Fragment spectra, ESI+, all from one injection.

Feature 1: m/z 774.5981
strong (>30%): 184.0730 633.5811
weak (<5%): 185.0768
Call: Ion formula C43H85NO8P+; adduct and structure open. Eluted at 8.0 min.

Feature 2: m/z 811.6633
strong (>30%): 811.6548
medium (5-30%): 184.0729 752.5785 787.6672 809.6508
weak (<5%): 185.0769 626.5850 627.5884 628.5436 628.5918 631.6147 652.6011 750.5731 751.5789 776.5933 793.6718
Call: Main product ions: 626.5850 C42H76NO2+, 184.0729 C5H15NO4P+. sphingomyelin; SM 42:3;O2; C47H91N2O6P; [M+H]+. Only the total of carbons and double bonds is known. Eluted at 8.0 min.

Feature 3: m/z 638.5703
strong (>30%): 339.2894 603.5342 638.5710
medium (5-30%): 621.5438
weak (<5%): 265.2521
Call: Fragment formulas: 621.5438 C39H73O5+, 603.5342 C39H71O4+, 339.2894 C21H39O3+. Likely formula C39H72O5 ([M+NH4]+, ion C39H76NO5+). Eluted at 8.0 min.

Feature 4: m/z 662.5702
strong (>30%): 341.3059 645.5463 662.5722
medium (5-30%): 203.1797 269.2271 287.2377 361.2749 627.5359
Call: Assigned ions: 645.5463 C41H73O5+, 627.5359 C41H71O4+, 361.2749 C23H37O3+, 341.3059 C21H41O3+, 287.2377 C20H31O+, 269.2271 C20H29+. Lipid: DG 18:0_20:4 (C41H72O5, [M+NH4]+). Eluted at 8.0 min.

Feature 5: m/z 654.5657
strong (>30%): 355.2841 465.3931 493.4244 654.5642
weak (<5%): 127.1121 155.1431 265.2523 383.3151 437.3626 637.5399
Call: Fragments: 493.4244 C31H57O4+, 465.3931 C29H53O4+, 355.2841 C21H39O4+, 155.1431 C10H19O+. triacylglycerol; TG 36:1; C39H72O6; [M+NH4]+. Eluted at 8.3 min.

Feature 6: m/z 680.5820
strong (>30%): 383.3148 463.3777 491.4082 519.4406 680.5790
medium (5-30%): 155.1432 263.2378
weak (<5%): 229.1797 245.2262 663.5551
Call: Main product ions: 491.4082 C31H55O4+, 383.3148 C23H43O4+. triacylglycerol; TG 38:2; C41H74O6; [M+NH4]+. Eluted at 8.4 min.

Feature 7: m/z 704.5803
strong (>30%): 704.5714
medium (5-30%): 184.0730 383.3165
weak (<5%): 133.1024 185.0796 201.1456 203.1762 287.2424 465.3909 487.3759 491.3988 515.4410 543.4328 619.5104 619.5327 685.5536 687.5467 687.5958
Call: Peaks explained: 487.3759 C31H51O4+, 383.3165 C23H43O4+. Level 3: TG 40:4 | C43H74O6 | [M+NH4]+. Eluted at 8.4 min.

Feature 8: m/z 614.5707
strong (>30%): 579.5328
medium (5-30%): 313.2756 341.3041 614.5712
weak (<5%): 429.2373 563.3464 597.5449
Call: Fragments: 579.5328 C37H71O4+, 341.3041 C21H41O3+. Tentative composition C37H76NO5+. Eluted at 8.4 min.

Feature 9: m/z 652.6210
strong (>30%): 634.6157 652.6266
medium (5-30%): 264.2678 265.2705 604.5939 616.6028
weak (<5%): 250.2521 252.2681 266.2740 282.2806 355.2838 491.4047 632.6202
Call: Assigned ions: 634.6157 C41H80NO3+, 616.6028 C41H78NO2+, 355.2838 C21H39O4+, 264.2678 C18H34N+. Likely formula C41H81NO4 ([M+H]+, ion C41H82NO4+). Eluted at 8.4 min.

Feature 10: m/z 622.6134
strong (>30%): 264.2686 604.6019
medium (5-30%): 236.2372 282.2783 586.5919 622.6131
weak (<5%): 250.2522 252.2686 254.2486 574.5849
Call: Main product ions: 604.6019 C40H78NO2+, 264.2686 C18H34N+. Cer 40:1;O2, C40H79NO3, [M+H]+; ceramide by its class-specific fragments. Eluted at 8.5 min.

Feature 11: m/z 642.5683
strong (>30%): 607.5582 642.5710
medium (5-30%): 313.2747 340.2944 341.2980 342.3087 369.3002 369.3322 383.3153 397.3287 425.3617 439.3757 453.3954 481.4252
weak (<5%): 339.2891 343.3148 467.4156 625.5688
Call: triacylglycerol; TG 35:0; C38H72O6; [M+NH4]+. Eluted at 8.5 min.

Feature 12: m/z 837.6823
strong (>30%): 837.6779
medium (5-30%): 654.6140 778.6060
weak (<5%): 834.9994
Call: Fragment formulas: 778.6060 C44H86NNaO6P+, 654.6140 C42H81NNaO2+. [M+Na]+ of SM 42:1;O2, C47H95N2O6P. Eluted at 8.6 min.

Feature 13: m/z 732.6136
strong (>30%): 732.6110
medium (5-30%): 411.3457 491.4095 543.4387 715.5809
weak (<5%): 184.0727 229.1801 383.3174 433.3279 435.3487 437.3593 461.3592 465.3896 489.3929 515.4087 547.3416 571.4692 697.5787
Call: Assigned ions: 543.4387 C35H59O4+, 515.4087 C33H55O4+, 491.4095 C31H55O4+, 411.3457 C25H47O4+. Lipid: TG 42:4 (C45H78O6, [M+NH4]+). Eluted at 8.7 min.

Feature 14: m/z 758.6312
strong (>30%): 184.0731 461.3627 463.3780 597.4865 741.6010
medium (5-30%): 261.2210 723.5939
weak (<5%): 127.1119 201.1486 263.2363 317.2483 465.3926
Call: Fragments: 741.6010 C47H81O6+, 597.4865 C39H65O4+, 463.3780 C29H51O4+, 461.3627 C29H49O4+. [M+NH4]+ of TG 44:5, C47H80O6 (rule-based lipid annotation). Only the total of carbons and double bonds is known. Eluted at 8.8 min.

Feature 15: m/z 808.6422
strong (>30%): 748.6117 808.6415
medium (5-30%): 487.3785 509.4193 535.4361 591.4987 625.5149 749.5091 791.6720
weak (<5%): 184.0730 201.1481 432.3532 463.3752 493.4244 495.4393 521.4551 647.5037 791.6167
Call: Peaks explained: 591.4987 C37H67O5+, 487.3785 C31H51O4+. [M+NH4]+ of TG 48:8, C51H82O6 (rule-based lipid annotation). Eluted at 8.9 min.

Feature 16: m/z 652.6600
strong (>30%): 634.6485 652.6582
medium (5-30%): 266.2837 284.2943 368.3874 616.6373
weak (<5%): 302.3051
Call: Fragments: 634.6485 C42H84NO2+, 616.6373 C42H82NO+, 368.3874 C24H50NO+, 284.2943 C18H38NO+. Lipid Cer 42:0;O2 (C42H85NO3, [M+H]+), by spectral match. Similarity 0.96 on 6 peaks. Eluted at 9.0 min.

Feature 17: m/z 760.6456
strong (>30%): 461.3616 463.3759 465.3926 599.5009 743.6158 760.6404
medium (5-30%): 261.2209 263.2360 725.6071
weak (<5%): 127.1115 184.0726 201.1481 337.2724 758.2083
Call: Fragments: 743.6158 C47H83O6+, 599.5009 C39H67O4+, 465.3926 C29H53O4+, 463.3759 C29H51O4+. Lipid: TG 44:4 (C47H82O6, [M+NH4]+). Eluted at 9.0 min.

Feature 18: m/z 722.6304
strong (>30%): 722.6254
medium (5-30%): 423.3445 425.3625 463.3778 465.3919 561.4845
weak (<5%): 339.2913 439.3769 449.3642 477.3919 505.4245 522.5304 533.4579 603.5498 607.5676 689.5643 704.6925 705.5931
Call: Assigned ions: 465.3919 C29H53O4+, 463.3778 C29H51O4+, 425.3625 C26H49O4+. Level 3: TG 41:2 | C44H80O6 | [M+NH4]+. Eluted at 9.1 min.

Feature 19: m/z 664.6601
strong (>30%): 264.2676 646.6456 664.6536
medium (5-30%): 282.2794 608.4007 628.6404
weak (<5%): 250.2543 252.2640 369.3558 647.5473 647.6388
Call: Assigned ions: 628.6404 C43H82NO+, 282.2794 C18H36NO+, 264.2676 C18H34N+. Lipid: Cer 18:1;O2/25:0 (C43H85NO3, [M+H]+). Eluted at 9.1 min.

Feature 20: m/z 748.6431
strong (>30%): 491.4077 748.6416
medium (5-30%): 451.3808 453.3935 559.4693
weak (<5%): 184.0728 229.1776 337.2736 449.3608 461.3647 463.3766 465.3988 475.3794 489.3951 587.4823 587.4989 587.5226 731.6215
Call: Fragments: 731.6215 C46H83O6+, 559.4693 C36H63O4+, 491.4077 C31H55O4+, 453.3935 C28H53O4+. Level 3: TG 43:3 | C46H82O6 | [M+NH4]+. Eluted at 9.2 min.

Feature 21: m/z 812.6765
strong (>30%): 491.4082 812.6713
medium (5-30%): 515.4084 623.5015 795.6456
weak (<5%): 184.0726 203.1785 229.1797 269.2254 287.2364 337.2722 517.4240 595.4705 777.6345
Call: Assigned ions: 795.6456 C51H87O6+, 623.5015 C41H67O4+, 491.4082 C31H55O4+. triacylglycerol; TG 48:6; C51H86O6; [M+NH4]+. Sum composition; the individual chains are not resolved. Eluted at 9.2 min.

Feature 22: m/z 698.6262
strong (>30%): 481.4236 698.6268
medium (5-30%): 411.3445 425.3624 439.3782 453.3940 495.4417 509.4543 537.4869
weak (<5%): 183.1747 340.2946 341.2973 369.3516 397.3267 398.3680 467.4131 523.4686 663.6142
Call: Fragments: 509.4543 C32H61O4+, 481.4236 C30H57O4+, 439.3782 C27H51O4+, 425.3624 C26H49O4+. triacylglycerol; TG 39:0; C42H80O6; [M+NH4]+. Eluted at 9.3 min.

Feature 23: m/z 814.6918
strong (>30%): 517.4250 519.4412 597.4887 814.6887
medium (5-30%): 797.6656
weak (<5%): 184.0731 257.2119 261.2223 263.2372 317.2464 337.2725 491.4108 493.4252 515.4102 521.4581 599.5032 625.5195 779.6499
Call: Level 3: TG 48:5 | C51H88O6 | [M+NH4]+. Eluted at 9.4 min.

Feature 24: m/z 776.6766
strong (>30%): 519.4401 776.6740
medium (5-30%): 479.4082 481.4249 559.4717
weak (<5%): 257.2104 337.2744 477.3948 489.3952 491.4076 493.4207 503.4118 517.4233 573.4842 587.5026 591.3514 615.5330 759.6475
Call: Fragments: 519.4401 C33H59O4+, 479.4082 C30H55O4+. triacylglycerol; TG 45:3; C48H86O6; [M+NH4]+. Eluted at 9.5 min.

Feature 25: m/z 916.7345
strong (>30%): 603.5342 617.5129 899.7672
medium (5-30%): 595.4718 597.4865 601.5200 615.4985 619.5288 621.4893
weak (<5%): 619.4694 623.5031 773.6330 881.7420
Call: Tentative composition C59H98NO6+. Eluted at 9.6 min.

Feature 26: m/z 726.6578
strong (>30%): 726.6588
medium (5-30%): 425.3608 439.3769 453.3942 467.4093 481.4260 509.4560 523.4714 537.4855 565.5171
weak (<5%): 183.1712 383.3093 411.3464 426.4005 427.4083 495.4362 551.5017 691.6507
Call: Assigned ions: 509.4560 C32H61O4+, 453.3942 C28H53O4+. triacylglycerol; TG 41:0; C44H84O6; [M+NH4]+. Eluted at 9.6 min.

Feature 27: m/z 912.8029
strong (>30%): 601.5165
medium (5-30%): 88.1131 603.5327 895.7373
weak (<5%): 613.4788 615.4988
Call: Assigned ions: 603.5327 C39H71O4+, 601.5165 C39H69O4+. Likely formula C58H102O6 ([M+NH4]+, ion C58H106NO6+). Eluted at 9.8 min.

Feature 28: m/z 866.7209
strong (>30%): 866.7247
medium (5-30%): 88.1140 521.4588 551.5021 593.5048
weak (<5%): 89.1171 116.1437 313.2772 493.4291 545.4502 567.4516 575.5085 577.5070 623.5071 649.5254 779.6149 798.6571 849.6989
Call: Fragment formulas: 849.6989 C55H93O6+, 798.6571 C50H88NO6+, 551.5021 C35H67O4+. Ion formula C55H96NO6+; adduct and structure open. Eluted at 9.8 min.

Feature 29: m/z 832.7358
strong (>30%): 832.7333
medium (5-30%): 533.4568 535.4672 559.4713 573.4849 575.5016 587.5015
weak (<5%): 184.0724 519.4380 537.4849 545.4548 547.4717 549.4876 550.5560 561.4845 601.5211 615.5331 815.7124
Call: Fragment formulas: 587.5015 C38H67O4+, 575.5016 C37H67O4+, 559.4713 C36H63O4+, 533.4568 C34H61O4+. Level 3: TG 49:3 | C52H94O6 | [M+NH4]+. Eluted at 10.0 min.

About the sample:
Species: Homo sapiens
Run details: clinical group: control (non-SIDS death); material: postmortem serum; method: positive mode
Study: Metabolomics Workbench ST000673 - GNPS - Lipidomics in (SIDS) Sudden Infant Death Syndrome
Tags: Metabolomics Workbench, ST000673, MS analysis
